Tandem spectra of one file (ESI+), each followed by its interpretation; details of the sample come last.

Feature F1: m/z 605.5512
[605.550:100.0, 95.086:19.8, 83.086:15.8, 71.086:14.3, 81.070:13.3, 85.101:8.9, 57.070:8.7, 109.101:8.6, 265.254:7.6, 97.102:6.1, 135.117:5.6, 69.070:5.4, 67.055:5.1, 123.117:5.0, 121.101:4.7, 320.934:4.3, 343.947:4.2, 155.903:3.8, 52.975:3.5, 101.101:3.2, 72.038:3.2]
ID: C39H73O4+; most likely C39H74O5 as [M+H-H2O]+. No structure assigned.
Annotated peaks: m/z 57.070 C4H9+; m/z 67.055 C5H7+; m/z 69.070 C5H9+; m/z 71.086 C5H11+; m/z 81.070 C6H9+; m/z 83.086 C6H11+; m/z 85.101 C6H13+; m/z 95.086 C7H11+; m/z 97.102 C7H13+; m/z 109.101 C8H13+; m/z 121.101 C9H13+; m/z 123.117 C9H15+; m/z 135.117 C10H15+; m/z 265.254 C18H33O+; m/z 605.550 C39H73O4+ precursor

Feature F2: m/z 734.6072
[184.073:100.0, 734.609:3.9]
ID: C41H85NO7P+; most likely C41H84NO7P as [M+H]+. No structure assigned. Likely class: Glycerophospholipids.
Annotated peaks: m/z 184.073 C5H15NO4P+; m/z 734.609 C41H85NO7P+ precursor

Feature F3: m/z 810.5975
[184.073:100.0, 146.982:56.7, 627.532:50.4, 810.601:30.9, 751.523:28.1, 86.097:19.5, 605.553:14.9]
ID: Ion formula C44H86NNaO8P+; adduct and structure open.
Annotated peaks: m/z 86.097 C5H12N+; m/z 146.982 C2H5NaO4P+; m/z 605.553 C39H73O4+; m/z 627.532 C39H72NaO4+; m/z 751.523 C41H77NaO8P+ (loss of C3H9N); m/z 810.601 C44H86NNaO8P+ precursor

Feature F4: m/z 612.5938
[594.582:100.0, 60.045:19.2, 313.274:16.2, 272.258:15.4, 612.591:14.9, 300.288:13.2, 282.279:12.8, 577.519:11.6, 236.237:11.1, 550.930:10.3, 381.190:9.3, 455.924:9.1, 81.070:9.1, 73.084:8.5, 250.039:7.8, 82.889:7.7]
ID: Lipid Cer 38:0;O3 (C38H77NO4, [M+H]+); chains and positions are not fixed.
Annotated peaks: m/z 60.045 C2H6NO+; m/z 81.070 C6H9+; m/z 236.237 C16H30N+; m/z 272.258 C16H34NO2+; m/z 282.279 C18H36NO+; m/z 313.274 C19H37O3+; m/z 594.582 C38H76NO3+ (loss of H2O); m/z 612.591 C38H78NO4+ precursor

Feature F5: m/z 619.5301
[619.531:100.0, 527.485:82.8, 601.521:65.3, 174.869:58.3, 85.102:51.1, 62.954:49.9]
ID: Ion formula C39H71O5+; adduct and structure open.
Annotated peaks: m/z 85.102 C6H13+; m/z 527.485 C36H63O2+ (loss of C3H8O3); m/z 601.521 C39H69O4+ (loss of H2O); m/z 619.531 C39H71O5+ precursor

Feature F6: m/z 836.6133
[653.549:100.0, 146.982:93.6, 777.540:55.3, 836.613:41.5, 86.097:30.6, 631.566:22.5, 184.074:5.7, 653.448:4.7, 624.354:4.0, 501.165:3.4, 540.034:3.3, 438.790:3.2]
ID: Lipid PC 38:2 (C46H88NO8P, [M+Na]+); chains and positions are not fixed. This ion alone may not settle the call.
Annotated peaks: m/z 86.097 C5H12N+; m/z 146.982 C2H5NaO4P+; m/z 777.540 C43H79NaO8P+ (loss of C3H9N); m/z 836.613 C46H88NNaO8P+ precursor

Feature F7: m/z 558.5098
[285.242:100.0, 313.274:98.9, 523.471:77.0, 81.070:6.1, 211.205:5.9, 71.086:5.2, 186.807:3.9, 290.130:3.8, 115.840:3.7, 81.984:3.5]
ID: [M+NH4]+ of DG 14:0_16:0, C33H64O5 (rule-based lipid annotation).
Annotated peaks: m/z 71.086 C5H11+; m/z 81.070 C6H9+; m/z 211.205 C14H27O+; m/z 285.242 C17H33O3+; m/z 313.274 C19H37O3+; m/z 523.471 C33H63O4+ (loss of H2O + NH3)

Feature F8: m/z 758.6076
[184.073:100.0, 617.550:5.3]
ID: C43H85NO7P+; most likely C43H84NO7P as [M+H]+. No structure assigned.
Annotated peaks: m/z 184.073 C5H15NO4P+; m/z 617.550 C40H73O4+

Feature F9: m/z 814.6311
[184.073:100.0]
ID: C46H89NO8P+; most likely C46H88NO8P as [M+H]+. No structure assigned.
Annotated peaks: m/z 184.073 C5H15NO4P+

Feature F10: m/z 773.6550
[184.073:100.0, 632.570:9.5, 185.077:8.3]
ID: Lipid SM 39:1;O2 (C44H89N2O6P, [M+H]+); chains and positions are not fixed.
Annotated peaks: m/z 184.073 C5H15NO4P+

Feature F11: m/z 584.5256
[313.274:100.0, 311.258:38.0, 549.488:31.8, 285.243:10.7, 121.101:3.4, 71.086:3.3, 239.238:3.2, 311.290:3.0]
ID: Level 3: DG 16:0_16:1 | C35H66O5 | [M+NH4]+.
Annotated peaks: m/z 285.243 C17H33O3+; m/z 311.258 C19H35O3+; m/z 313.274 C19H37O3+; m/z 549.488 C35H65O4+ (loss of H2O + NH3)

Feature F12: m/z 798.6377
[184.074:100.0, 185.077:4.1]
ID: C46H89NO7P+; most likely C46H88NO7P as [M+H]+. No structure assigned.
Annotated peaks: m/z 184.074 C5H15NO4P+

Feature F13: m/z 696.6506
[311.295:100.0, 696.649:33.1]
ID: Ion formula C43H86NO5+; adduct and structure open.
Annotated peaks: m/z 311.295 C20H39O2+; m/z 696.649 C43H86NO5+ precursor

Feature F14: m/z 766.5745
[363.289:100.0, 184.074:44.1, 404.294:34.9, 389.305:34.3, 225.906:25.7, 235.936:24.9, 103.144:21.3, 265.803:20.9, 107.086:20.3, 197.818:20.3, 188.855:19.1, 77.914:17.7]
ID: Ion formula C44H81NO7P+; adduct and structure open.
Annotated peaks: m/z 107.086 C8H11+; m/z 184.074 C5H15NO4P+; m/z 363.289 C23H39O3+; m/z 389.305 C25H41O3+

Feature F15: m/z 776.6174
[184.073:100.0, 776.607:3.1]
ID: Lipid PC 35:0 (C43H86NO8P, [M+H]+); chains and positions are not fixed.
Annotated peaks: m/z 184.073 C5H15NO4P+

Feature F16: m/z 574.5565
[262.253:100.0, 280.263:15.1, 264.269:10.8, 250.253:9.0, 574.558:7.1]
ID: Ion formula C38H72NO2+; adduct and structure open.
Annotated peaks: m/z 250.253 C17H32N+; m/z 262.253 C18H32N+; m/z 264.269 C18H34N+; m/z 280.263 C18H34NO+; m/z 574.558 C38H72NO2+ precursor

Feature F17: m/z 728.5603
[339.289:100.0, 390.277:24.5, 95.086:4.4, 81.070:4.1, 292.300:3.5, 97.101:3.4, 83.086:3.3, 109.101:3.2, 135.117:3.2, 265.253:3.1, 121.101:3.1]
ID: C41H79NO7P+; most likely C41H78NO7P as [M+H]+. No structure assigned. Likely class: Glycerophospholipids.
Annotated peaks: m/z 81.070 C6H9+; m/z 95.086 C7H11+; m/z 339.289 C21H39O3+; m/z 390.277 C20H41NO4P+

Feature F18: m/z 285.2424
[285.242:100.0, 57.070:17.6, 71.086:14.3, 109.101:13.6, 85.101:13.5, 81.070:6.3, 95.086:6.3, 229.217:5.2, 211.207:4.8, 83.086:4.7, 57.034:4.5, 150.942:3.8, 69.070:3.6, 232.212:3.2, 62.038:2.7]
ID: Ion formula C17H33O3+; adduct and structure open.
Annotated peaks: m/z 57.034 C3H5O+; m/z 57.070 C4H9+; m/z 69.070 C5H9+; m/z 71.086 C5H11+; m/z 81.070 C6H9+; m/z 83.086 C6H11+; m/z 85.101 C6H13+; m/z 95.086 C7H11+; m/z 109.101 C8H13+; m/z 229.217 C14H29O2+ (loss of C3H4O); m/z 285.242 C17H33O3+ precursor

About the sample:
Source: Homo sapiens
Acquired on: Thermo Q Exactive Orbitrap
Study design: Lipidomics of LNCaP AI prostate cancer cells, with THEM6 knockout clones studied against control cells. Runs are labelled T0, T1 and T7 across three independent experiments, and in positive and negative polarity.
Sample: material: LNCaP AI cells; method: positive polarity, reversed-phase C18; strain: LNCaP AI; extract: butanol-methanol (1:1); chromatography: Reversed phase; Acquity CSH C18 (100 x 2.1mm, 1.7um)
Project: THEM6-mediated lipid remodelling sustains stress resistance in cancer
